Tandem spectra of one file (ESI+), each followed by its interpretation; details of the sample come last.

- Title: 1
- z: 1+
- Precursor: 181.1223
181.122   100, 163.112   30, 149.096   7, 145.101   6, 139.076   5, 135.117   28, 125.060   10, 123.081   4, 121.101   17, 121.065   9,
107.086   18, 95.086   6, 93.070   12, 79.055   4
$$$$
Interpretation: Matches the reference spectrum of Dihydroactinidiolide. Formula C11H16O2, ion [M+H]+, structure CC1(C)CCCC2(C)OC(=O)C=C12. Isomers are not excluded. Observed at 7.9 min.
Peak formulas, by exact mass: 79.055 = C6H7+ loss of C5H10O2 | 93.070 = C7H9+ loss of C4H8O2 | 95.086 = C7H11+ loss of C4H6O2 | 107.086 = C8H11+ loss of C3H6O2 | 121.065 = C8H9O+ loss of C3H8O | 123.081 = C8H11O+ loss of C3H6O | 125.060 = C7H9O2+ loss of C4H8 | 135.117 = C10H15+ loss of CH2O2 | 139.076 = C8H11O2+ loss of C3H6 | 163.112 = C11H15O+ loss of H2O | 181.122 = C11H17O2+ precursor

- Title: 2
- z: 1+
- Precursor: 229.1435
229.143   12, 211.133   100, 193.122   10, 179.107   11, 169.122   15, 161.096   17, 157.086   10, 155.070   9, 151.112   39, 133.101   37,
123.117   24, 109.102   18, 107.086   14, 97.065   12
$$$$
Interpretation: C12H21O4+; most likely C12H20O4 as [M+H]+. No structure assigned. Observed at 7.9 min.
Peak formulas, by exact mass: 97.065 = C6H9O+ loss of C6H12O3 | 107.086 = C8H11+ loss of C4H10O4 | 109.102 = C8H13+ loss of C4H8O4 | 123.117 = C9H15+ loss of C3H6O4 | 151.112 = C10H15O+ loss of C2H6O3 | 155.070 = C8H11O3+ loss of C4H10O | 157.086 = C8H13O3+ loss of C4H8O | 161.096 = C11H13O+ loss of CH8O3 | 169.122 = C10H17O2+ loss of C2H4O2 | 179.107 = C11H15O2+ loss of CH6O2 | 193.122 = C12H17O2+ loss of 2 H2O | 211.133 = C12H19O3+ loss of H2O | 229.143 = C12H21O4+ precursor

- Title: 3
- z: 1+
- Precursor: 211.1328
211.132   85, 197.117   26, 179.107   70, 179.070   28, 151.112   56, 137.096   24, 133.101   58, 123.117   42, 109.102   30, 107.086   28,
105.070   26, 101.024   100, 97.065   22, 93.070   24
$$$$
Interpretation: The ion is C12H19O3+. Possibly an in-source product of scan 2. Observed at 7.9 min.
Peak formulas, by exact mass: 93.070 = C7H9+ loss of C5H10O3 | 97.065 = C6H9O+ loss of C6H10O2 | 101.024 = C4H5O3+ loss of C8H14 | 105.070 = C8H9+ loss of C4H10O3 | 107.086 = C8H11+ loss of C4H8O3 | 109.102 = C8H13+ loss of C4H6O3 | 123.117 = C9H15+ loss of C3H4O3 | 137.096 = C9H13O+ loss of C3H6O2 | 151.112 = C10H15O+ loss of C2H4O2 | 179.107 = C11H15O2+ loss of CH4O | 197.117 = C11H17O3+ loss of CH2 | 211.132 = C12H19O3+ precursor

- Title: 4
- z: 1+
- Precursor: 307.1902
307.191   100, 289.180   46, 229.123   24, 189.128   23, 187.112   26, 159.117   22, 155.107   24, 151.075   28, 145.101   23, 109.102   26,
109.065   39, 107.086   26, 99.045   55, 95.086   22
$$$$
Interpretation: The ion is C18H27O4+. Observed at 7.9 min.
Peak formulas, by exact mass: 95.086 = C7H11+ | 99.045 = C5H7O2+ | 107.086 = C8H11+ | 109.065 = C7H9O+ loss of C11H18O3 | 109.102 = C8H13+ loss of C10H14O4 | 151.075 = C9H11O2+ loss of C9H16O2 | 155.107 = C9H15O2+ loss of C9H12O2 | 159.117 = C12H15+ loss of C6H12O4 | 187.112 = C13H15O+ loss of C5H12O3 | 189.128 = C13H17O+ loss of C5H10O3 | 229.123 = C15H17O2+ loss of C3H10O2 | 289.180 = C18H25O3+ loss of H2O | 307.191 = C18H27O4+ precursor

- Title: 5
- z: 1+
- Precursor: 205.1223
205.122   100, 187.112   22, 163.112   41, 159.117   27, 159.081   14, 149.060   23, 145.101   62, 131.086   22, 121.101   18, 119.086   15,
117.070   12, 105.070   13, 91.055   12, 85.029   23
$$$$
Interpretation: The ion is C13H17O2+. Observed at 7.9 min.
Peak formulas, by exact mass: 85.029 = C4H5O2+ loss of C9H12 | 91.055 = C7H7+ loss of C6H10O2 | 105.070 = C8H9+ loss of C5H8O2 | 117.070 = C9H9+ loss of C4H8O2 | 119.086 = C9H11+ loss of C4H6O2 | 131.086 = C10H11+ loss of C3H6O2 | 149.060 = C9H9O2+ loss of C4H8 | 159.081 = C11H11O+ loss of C2H6O | 159.117 = C12H15+ loss of CH2O2 | 163.112 = C11H15O+ loss of C2H2O | 187.112 = C13H15O+ loss of H2O | 205.122 = C13H17O2+ precursor

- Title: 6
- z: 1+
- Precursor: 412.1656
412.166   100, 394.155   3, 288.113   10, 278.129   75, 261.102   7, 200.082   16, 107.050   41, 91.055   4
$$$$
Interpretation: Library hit: Coelenteramide; C25H21N3O3; [M+H]+; c1cc(O)ccc1-c1cnc(NC(=O)Cc2ccc(O)cc2)c(Cc2ccccc2)n1. Observed at 8.0 min.
Peak formulas, by exact mass: 91.055 = C7H7+ benzyl/tropylium | 107.050 = C7H7O+ hydroxybenzyl | 200.082 = C11H10N3O+ | 261.102 = C17H13N2O+ (piece *c1ncc(-c2ccc(O)cc2)nc1Cc1ccccc1) | 278.129 = C17H16N3O+ (piece *Nc1ncc(-c2ccc(O)cc2)nc1Cc1ccccc1) | 288.113 = C18H14N3O+ loss of C7H8O2 | 394.155 = C25H20N3O2+ loss of H2O | 412.166 = C25H22N3O3+ precursor

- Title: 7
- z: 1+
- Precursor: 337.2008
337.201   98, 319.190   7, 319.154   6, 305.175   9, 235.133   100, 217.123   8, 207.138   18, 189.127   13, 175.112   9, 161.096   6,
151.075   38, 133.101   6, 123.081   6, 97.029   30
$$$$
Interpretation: C19H29O5+; most likely C19H28O5 as [M+H]+. No structure assigned. Observed at 8.0 min.
Peak formulas, by exact mass: 97.029 = C5H5O2+ | 123.081 = C8H11O+ | 151.075 = C9H11O2+ loss of C10H18O3 | 161.096 = C11H13O+ loss of C8H16O4 | 175.112 = C12H15O+ loss of C7H14O4 | 189.127 = C13H17O+ loss of C6H12O4 | 207.138 = C13H19O2+ loss of C6H10O3 | 217.123 = C14H17O2+ loss of C5H12O3 | 235.133 = C14H19O3+ loss of C5H10O2 | 305.175 = C18H25O4+ loss of CH4O | 319.190 = C19H27O4+ loss of H2O | 337.201 = C19H29O5+ precursor

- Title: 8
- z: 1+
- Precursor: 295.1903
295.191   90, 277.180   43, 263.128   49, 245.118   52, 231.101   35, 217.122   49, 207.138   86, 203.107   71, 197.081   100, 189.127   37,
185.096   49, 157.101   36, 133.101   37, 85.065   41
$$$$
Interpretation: The ion is C17H27O4+. Observed at 8.0 min.
Peak formulas, by exact mass: 85.065 = C5H9O+ | 157.101 = C12H13+ loss of C5H14O4 | 189.127 = C13H17O+ loss of C4H10O3 | 197.081 = C10H13O4+ loss of C7H14 | 207.138 = C13H19O2+ loss of C4H8O2 | 217.122 = C14H17O2+ loss of C3H10O2 | 277.180 = C17H25O3+ loss of H2O | 295.191 = C17H27O4+ precursor

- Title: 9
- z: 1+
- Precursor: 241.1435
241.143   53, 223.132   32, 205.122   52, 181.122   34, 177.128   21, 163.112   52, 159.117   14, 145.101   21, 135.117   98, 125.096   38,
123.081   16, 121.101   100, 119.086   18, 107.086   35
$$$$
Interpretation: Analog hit: 12-hydroxyjasmonic acid | O=C(O)CC1CCC(=O)C1CC=CCCO | [M+H]+ | delta +14.0157 | +CH2. That gives C13H20O4 ([M+H]+). Treat the relationship as a lead only. Observed at 8.0 min.
Peak formulas, by exact mass: 107.086 = C8H11+ loss of C5H10O4 | 119.086 = C9H11+ loss of C4H10O4 | 123.081 = C8H11O+ loss of C5H10O3 | 135.117 = C10H15+ loss of C3H6O4 | 159.117 = C12H15+ loss of CH6O4 | 163.112 = C11H15O+ loss of C2H6O3 | 177.128 = C12H17O+ loss of CH2O2 + H2O | 181.122 = C11H17O2+ loss of C2H4O2 | 205.122 = C13H17O2+ loss of 2 H2O | 241.143 = C13H21O4+ precursor

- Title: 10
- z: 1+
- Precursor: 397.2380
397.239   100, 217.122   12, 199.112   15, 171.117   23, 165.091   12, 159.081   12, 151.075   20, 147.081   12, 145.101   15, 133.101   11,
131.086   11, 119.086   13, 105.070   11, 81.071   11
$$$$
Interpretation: The ion is C25H33O4+. Observed at 8.0 min.
Peak formulas, by exact mass: 81.071 = C6H9+ | 105.070 = C8H9+ | 119.086 = C9H11+ | 131.086 = C10H11+ | 147.081 = C10H11O+ | 151.075 = C9H11O2+ | 159.081 = C11H11O+ | 165.091 = C10H13O2+ | 171.117 = C13H15+ | 199.112 = C14H15O+ loss of C11H18O3 | 217.122 = C14H17O2+ loss of C11H16O2 | 397.239 = C25H33O4+ precursor

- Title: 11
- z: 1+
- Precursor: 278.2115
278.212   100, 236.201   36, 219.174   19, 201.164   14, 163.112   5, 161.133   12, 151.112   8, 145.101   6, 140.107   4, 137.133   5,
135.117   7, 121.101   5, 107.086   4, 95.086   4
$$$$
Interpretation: C17H28NO2+; most likely C17H27NO2 as [M+H]+. No structure assigned. Observed at 8.1 min.
Peak formulas, by exact mass: 95.086 = C7H11+ loss of C10H17NO2 | 107.086 = C8H11+ loss of C9H17NO2 | 135.117 = C10H15+ loss of C7H13NO2 | 137.133 = C10H17+ loss of C7H11NO2 | 140.107 = C8H14NO+ loss of C9H14O | 151.112 = C10H15O+ loss of C7H13NO | 161.133 = C12H17+ loss of C5H11NO2 | 163.112 = C11H15O+ loss of C6H13NO | 201.164 = C15H21+ loss of C2H7NO2 | 219.174 = C15H23O+ loss of C2H5NO | 236.201 = C15H26NO+ loss of C2H2O | 278.212 = C17H28NO2+ precursor

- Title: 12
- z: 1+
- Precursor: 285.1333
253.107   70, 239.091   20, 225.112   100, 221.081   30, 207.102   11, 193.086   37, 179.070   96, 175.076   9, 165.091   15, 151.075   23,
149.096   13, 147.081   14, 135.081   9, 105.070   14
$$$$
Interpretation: C14H21O6+; most likely C14H20O6 as [M+H]+. No structure assigned. Observed at 8.1 min.
Peak formulas, by exact mass: 105.070 = C8H9+ loss of C6H12O6 | 135.081 = C9H11O+ loss of C5H10O5 | 147.081 = C10H11O+ loss of C4H10O5 | 149.096 = C10H13O+ loss of C4H8O5 | 151.075 = C9H11O2+ loss of C5H10O4 | 165.091 = C10H13O2+ loss of C4H8O4 | 175.076 = C11H11O2+ loss of C3H10O4 | 179.070 = C10H11O3+ loss of C4H10O3 | 193.086 = C11H13O3+ loss of C3H8O3 | 207.102 = C12H15O3+ loss of C2H6O3 | 221.081 = C12H13O4+ loss of C2H8O2 | 225.112 = C12H17O4+ loss of C2H4O2 | 239.091 = C12H15O5+ loss of C2H6O | 253.107 = C13H17O5+ loss of CH4O

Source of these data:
Source given for the study: environmental samples
Acquired on: Q Exactive
Preparation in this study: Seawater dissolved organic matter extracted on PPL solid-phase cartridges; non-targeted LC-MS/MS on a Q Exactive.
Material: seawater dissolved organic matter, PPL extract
Extract: PPL solid-phase extraction
Setting: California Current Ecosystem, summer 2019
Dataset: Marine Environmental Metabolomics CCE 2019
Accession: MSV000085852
